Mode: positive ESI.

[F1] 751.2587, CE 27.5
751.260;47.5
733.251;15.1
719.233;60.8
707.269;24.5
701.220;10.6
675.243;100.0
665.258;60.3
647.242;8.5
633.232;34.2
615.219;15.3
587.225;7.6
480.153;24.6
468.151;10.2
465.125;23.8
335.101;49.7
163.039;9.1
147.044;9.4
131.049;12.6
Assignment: Fragment formulas: 733.251 C42H31F2N8O3+, 719.233 C41H29F2N8O3+, 707.269 C41H33F2N8O2+, 665.258 C42H30FN8+. C42H33F2N8O4+ fits the precursor and fragments; [M+H]+ of C42H32F2N8O4. Structure not assigned.

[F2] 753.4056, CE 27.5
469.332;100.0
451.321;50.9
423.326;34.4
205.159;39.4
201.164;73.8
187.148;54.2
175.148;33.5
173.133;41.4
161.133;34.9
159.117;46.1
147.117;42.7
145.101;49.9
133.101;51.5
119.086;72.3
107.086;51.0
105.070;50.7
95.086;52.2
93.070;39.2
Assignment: Ion C39H61O14+, likely [M+H]+ of C39H60O14; structure open.

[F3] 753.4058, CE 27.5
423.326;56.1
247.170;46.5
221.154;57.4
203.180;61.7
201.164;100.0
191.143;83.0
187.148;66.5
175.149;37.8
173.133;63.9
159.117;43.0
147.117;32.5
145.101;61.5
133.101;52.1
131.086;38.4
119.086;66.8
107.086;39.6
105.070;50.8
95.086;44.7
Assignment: Ion C39H61O14+, likely [M+H]+ of C39H60O14; structure open.

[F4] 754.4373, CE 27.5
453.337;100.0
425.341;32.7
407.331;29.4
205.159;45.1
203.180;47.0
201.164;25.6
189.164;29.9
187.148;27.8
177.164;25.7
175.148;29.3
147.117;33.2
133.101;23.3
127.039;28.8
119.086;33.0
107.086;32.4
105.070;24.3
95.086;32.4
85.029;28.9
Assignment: Fragment formulas: 453.337 C30H45O3+, 205.159 C14H21O+, 203.180 C15H23+, 147.117 C11H15+. Ion C39H64NO13+, likely [M+NH4]+ of C39H60O13; structure open.

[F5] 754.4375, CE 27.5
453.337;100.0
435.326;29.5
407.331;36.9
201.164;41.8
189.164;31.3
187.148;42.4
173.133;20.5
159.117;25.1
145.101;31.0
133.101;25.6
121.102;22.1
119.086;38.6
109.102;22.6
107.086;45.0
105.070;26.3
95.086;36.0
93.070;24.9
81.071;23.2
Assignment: Peaks explained: 453.337 C30H45O3+, 201.164 C15H21+, 187.148 C14H19+, 107.086 C8H11+. Ion C39H64NO13+, likely [M+NH4]+ of C39H60O13; structure open. Class: Prenol lipids.

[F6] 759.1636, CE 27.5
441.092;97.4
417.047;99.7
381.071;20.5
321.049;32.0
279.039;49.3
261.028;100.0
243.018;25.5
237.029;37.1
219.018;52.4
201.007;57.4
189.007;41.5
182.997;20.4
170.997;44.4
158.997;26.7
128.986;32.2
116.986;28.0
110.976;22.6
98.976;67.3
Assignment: Unknown.

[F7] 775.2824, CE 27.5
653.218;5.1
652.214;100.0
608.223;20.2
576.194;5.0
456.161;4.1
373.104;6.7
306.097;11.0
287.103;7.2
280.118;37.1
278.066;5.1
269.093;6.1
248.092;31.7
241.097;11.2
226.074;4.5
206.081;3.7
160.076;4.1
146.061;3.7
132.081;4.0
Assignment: Unknown.

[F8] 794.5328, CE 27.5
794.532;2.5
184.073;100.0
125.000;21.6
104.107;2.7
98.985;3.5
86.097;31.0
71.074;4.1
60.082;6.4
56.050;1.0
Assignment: Unassigned.

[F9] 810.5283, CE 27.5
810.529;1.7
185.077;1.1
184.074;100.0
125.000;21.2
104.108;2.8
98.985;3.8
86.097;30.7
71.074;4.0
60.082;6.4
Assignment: Peaks explained: 184.074 C5H15NO4P+, 125.000 C2H6O4P+, 86.097 C5H12N+, 60.082 C3H10N+. Composition C44H77NO10P+; not identified further. Class: Glycerophospholipids.
Structure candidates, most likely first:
- CCCCCC=CCC1C=CC(=O)C1=CC1OC1CCCC(=O)OC(COC(=O)CCCCCCCCCCCCCCC)COP(=O)(O)OCC[N+](C)(C)C as [M]+ (0.09)
- CCC=CCC=CC=CC(O)CCCCCCCC(=O)OCC(COP(=O)(O)OCC[N+](C)(C)C)OC(=O)CCCCCCCCc1oc(CCC)c(C)c1C as [M+H]+ (0.05)
- CCC=CCC=CC=CC(O)CCCCCCCC(=O)OC(COC(=O)CCCCCCCCc1oc(CCC)c(C)c1C)COP(=O)(O)OCC[N+](C)(C)C as [M+H]+ (0.04)
- CCC=CCC(O)C=CC=CCCCCCCCC(=O)OCC(COP(=O)(O)OCC[N+](C)(C)C)OC(=O)CCCCCCCCc1oc(CCC)c(C)c1C as [M+H]+ (0.03)
- other (0.79)

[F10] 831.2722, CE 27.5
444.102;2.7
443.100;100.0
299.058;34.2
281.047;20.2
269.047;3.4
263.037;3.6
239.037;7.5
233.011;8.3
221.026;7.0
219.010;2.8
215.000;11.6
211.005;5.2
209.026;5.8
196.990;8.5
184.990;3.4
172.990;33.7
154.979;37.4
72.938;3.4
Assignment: Unassigned.

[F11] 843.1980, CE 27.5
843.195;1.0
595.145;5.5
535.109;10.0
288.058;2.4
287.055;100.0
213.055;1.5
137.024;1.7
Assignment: Ion C39H39O21+, likely [M]+ of C39H39O21; structure open. Class: Flavonoids.
Structure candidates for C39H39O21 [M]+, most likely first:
- Malonylshisonin, O=C(O)CC(=O)OCC1OC(Oc2cc(O)cc3[o+]c(-c4ccc(O)c(O)c4)c(OC4OC(COC(=O)C=Cc5ccc(O)cc5)C(O)C(O)C4O)cc23)C(O)C(O)C1O (0.12)
- other (0.88)

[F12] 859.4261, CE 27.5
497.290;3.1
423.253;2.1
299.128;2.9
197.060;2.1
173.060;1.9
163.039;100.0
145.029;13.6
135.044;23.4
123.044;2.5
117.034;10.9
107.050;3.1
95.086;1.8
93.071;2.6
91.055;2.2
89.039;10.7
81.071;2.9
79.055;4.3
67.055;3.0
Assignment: No annotation.

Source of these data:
Organism listed for the study: Perilla frutescens
MS platform: Q Exactive
Data set: Reference metabolome of Perilla frutescens, several tissues, redundant spectra removed
